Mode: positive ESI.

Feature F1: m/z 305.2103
149.1325 <100> [C11H17+] 229.1947 <68> 135.1167 <55> [C10H15+]
305.2108 <54> [C19H29O3+ precursor] 95.0857 <32> [C7H11+] 125.0960 <31> [C8H13O+]
93.0698 <26> [C7H9+] 121.1011 <26> [C9H13+] 180.1011 <26>
109.1011 <21> [C8H13+] 107.0854 <20> [C8H11+] 81.0699 <19> [C6H9+]
147.1164 <16> [C11H15+] 287.2005 <16> [C19H27O2+] 119.0854 <15> [C9H11+]
173.1328 <13> [C13H17+] 153.0912 <13> 161.1329 <8> [C12H17+]
159.1172 <7> [C12H15+] 259.2061 <7> [C18H27O+] 223.1332 <7> [C13H19O3+]
105.0697 <7> [C8H9+] 131.0859 <6> [C10H11+] 241.1958 <6> [C18H25+]
133.1010 <6> [C10H13+] 109.0649 <6> [C7H9O+] 123.1166 <6> [C9H15+]
151.0757 <5> 175.1476 <5> [C13H19+] 79.0543 <5> [C6H7+]
177.0908 <5> [C11H13O2+] 191.1059 <5> [C12H15O2+] 111.0805 <4> [C7H11O+]
Annotation?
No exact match. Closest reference: FA 18:3;O ([M+H-H2O]+ 277.2162), shifted by +27.9949 (+CO). That gives C19H29O3+. The link is tentative. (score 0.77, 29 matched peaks). Retention 277 s.

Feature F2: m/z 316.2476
85.0285 <100> [C4H5O2+] 316.2474 <38> [C17H34NO4+ precursor] 298.2736 <27>
280.2638 <20> 269.1898 <20> 95.0856 <18> [C7H11+]
81.0702 <8> [C6H9+] 60.0812 <8> [C3H10N+] 149.0959 <8> [C10H13O+]
109.1009 <7> [C8H13+] 270.1938 <7> 157.1014 <6> [C12H13+]
257.1752 <6> [C14H25O4+] 159.1178 <6> 55.0546 <6> [C4H7+]
60.0446 <6> [C2H6NO+] 268.2627 <6> 135.1159 <5> [C10H15+]
83.0855 <5> [C6H11+] 93.0699 <5> [C7H9+] 175.1464 <5>
107.0854 <4> [C8H11+] 185.1319 <4> [C14H17+] 271.2059 <4>
147.1168 <4> [C11H15+]
Which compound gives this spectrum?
[M+H]+ of CAR 10:0, C17H33NO4 (rule-based lipid annotation). Retention 283 s.

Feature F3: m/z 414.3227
85.0285 <100> [C4H5O2+] 414.3214 <69> [C23H44NO5+ precursor] 272.1848 <48> [C14H26NO4+]
242.2121 <32> [C14H28NO2+] 118.0865 <19> [C5H12NO2+] 69.0701 <16> [C5H9+]
81.0698 <9> [C6H9+] 107.0858 <9> [C8H11+] 95.0858 <9> [C7H11+]
161.1328 <9> [C12H17+] 159.1167 <9> [C12H15+] 121.1009 <8> [C9H13+]
396.2950 <7> 133.1010 <7> [C10H13+] 119.0854 <7> [C9H11+]
60.0813 <7> [C3H10N+] 271.2050 <6> 395.2964 <6>
137.0962 <6> [C9H13O+] 147.1175 <6> [C11H15+] 93.0698 <6> [C7H9+]
373.1984 <6> 247.9458 <5> 131.0873 <4>
368.2981 <4> 145.1021 <4> 105.0702 <4> [C8H9+]
185.1319 <4> [C14H17+] 269.1928 <4>
What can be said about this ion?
Fragments are those of a acylcarnitine. Mass fits CAR 16:1;O, C23H43NO5, as [M+H]+. Retention 288 s.

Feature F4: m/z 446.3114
130.0498 <100> [C5H8NO3+] 148.0603 <77> [C5H10NO4+] 102.0547 <30> [C4H8NO2+]
84.0443 <28> [C4H6NO+] 81.0701 <13> [C6H9+] 271.2068 <11>
95.0855 <8> [C7H11+] 119.0847 <6> [C9H11+] 71.0734 <5>
109.0351 <5>
Which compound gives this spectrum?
Ion C23H44NO7+, likely [M+H]+ of C23H43NO7; structure open. Likely class: Carboxylic acids and derivatives. Retention 300 s.
Candidates for C23H43NO7 [M+H]+, with the chance of each: 0.06 CCCCCCCCC(O)C(O)CCCCCCCC(=O)NC(CCC(=O)O)C(=O)O (in silico); 0.05 O=C(O)CCC(NC(=O)CC(O)CCCCCCCCCCCCCCCO)C(=O)O (in silico); 0.05 CCCCCC(OC(=O)CCC(N)C(=O)O)C(O)CCCCCCCCCCC(=O)O; 0.84 not listed

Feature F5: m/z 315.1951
315.1949 <100> [C20H27O3+ precursor] 269.1898 <38> [C19H25O+] 213.1274 <15> [C15H17O+]
251.1791 <14> [C19H23+] 187.1121 <8> [C13H15O+] 95.0855 <7> [C7H11+]
297.1852 <7> [C20H25O2+] 259.1326 <6> [C16H19O3+] 287.1987 <6>
121.1013 <6> [C9H13+] 109.1009 <5> [C8H13+] 123.0803 <4> [C8H11O+]
81.0698 <4> 171.1181 <4> 241.1950 <4> [C18H25+]
107.0852 <4> [C8H11+] 145.1011 <4> [C11H13+] 161.0961 <4> [C11H13O+]
254.1649 <3> 119.8372 <3> 66.9825 <3>
What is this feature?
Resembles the [M+H]+ spectrum of 7-oxo-13-epi-pimara-8,15-dien-18-oic acid (C=CC1(C)CCC2=C(C1)C(=O)CC1C(C)(C(=O)O)CCCC21C, m/z 317.2111); the precursor differs by -H2. Ion C20H27O3+, neutral C20H26O3. The formula is firmer than the structure. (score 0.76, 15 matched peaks). Retention 302 s.

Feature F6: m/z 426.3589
85.0284 <100> [C4H5O2+] 426.3567 <44> [C25H48NO4+ precursor] 151.0753 <20>
60.0811 <17> [C3H10N+] 95.0855 <10> [C7H11+] 109.1011 <9> [C8H13+]
191.1068 <8> 121.1011 <8> [C9H13+] 149.0960 <8>
81.0700 <7> [C6H9+] 107.0856 <6> 205.1229 <5>
135.1170 <5> [C10H15+] 189.1640 <4>
Which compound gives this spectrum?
Level 3: C25H47NO4 | [M+H]+ | CAR 18:1 or isomer. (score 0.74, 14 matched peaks). Retention 418 s.

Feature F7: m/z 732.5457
89.0597 <100> [C4H9O2+] 133.0858 <38> [C6H13O3+] 57.0703 <28> [C4H9+]
71.0858 <23> [C5H11+] 85.1011 <14> [C6H13+] 177.1115 <12> [C8H17O4+]
87.0439 <11> [C4H7O2+] 117.0909 <11> [C6H13O2+] 73.0649 <10> [C4H9O+]
99.1165 <5> [C7H15+] 97.1010 <5> [C7H13+]
Identity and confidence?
Ion C36H78NO13+, likely [M+NH4]+ of C36H74O13; structure open. Likely class: Organooxygen compounds. Retention 421 s.
Candidates for C36H74O13 [M+NH4]+, with the chance of each: 0.46 CCCCCCCCCCCCOCCOCCOCCOCCOCCOCCOCCOCCOCCOCCOCCOCCO; 0.54 not listed

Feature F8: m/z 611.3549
551.3331 <100> [C32H48NaO6+] 521.3226 <74> [C31H46NaO5+] 491.3151 <44>
611.3543 <43> [C34H52NaO8+ precursor] 95.0854 <12> [C7H11+] 81.0701 <10> [C6H9+]
185.1324 <9> [C14H17+] 522.3306 <8> 595.3181 <8>
156.9666 <7> 261.8122 <6> 255.0306 <6>
121.1006 <6> [C9H13+] 255.2131 <6>
Best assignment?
Ion C34H52NaO8+, likely [M+Na]+ of C34H52O8; structure open. Retention 433 s.

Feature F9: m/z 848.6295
89.0596 <100> [C4H9O2+] 133.0857 <43> [C6H13O3+] 57.0703 <29> [C4H9+]
71.0858 <28> [C5H11+] 177.1123 <17> [C8H17O4+] 87.0441 <16> [C4H7O2+]
85.1015 <16> [C6H13+] 73.0650 <12> [C4H9O+] 117.0911 <4> [C6H13O2+]
97.1011 <4> [C7H13+]
Identity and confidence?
Ion C42H90NO15+, likely [M+NH4]+ of C42H86O15; structure open. Likely class: Organooxygen compounds. Retention 462 s.
Candidates for C42H86O15 [M+NH4]+, with the chance of each: 0.30 CCCCCCCCCCCCCCOCCOCCOCCOCCOCCOCCOCCOCCOCCOCCOCCOCCOCCOCCO; 0.70 not listed

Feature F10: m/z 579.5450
282.2787 <100> [C18H36NO+] 324.2884 <80> [C20H38NO2+] 323.3051 <43> [C20H39N2O+]
281.2945 <13> [C18H37N2+] 310.3092 <9> [C20H40NO+] 570.6230 <9>
341.3174 <8> [C20H41N2O2+] 190.1879 <8> 314.0364 <7>
What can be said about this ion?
Ion C36H71N2O3+, likely [M+H]+ of C36H70N2O3; structure open. Likely class: Fatty Acyls. Retention 586 s.
Candidates for C36H70N2O3 [M+H]+, with the chance of each: 0.22 CCCCCCCCCCCCCCCC(=O)NCCN(C(C)=O)C(=O)CCCCCCCCCCCCCCC (in silico); 0.78 not listed

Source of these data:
Sample origin: Mus musculus
Acquired on: Q Exactive
Method: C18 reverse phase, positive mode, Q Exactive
Sleep: sleep deprivation
Time: surgery
Treatment: MV
Extract: methanol-water (1:1)
Latitude and longitude as deposited: 42.06 N, 87.67 W
Strain: C57BL/6N
Material: stool
Dataset: ONR Primary - Stool
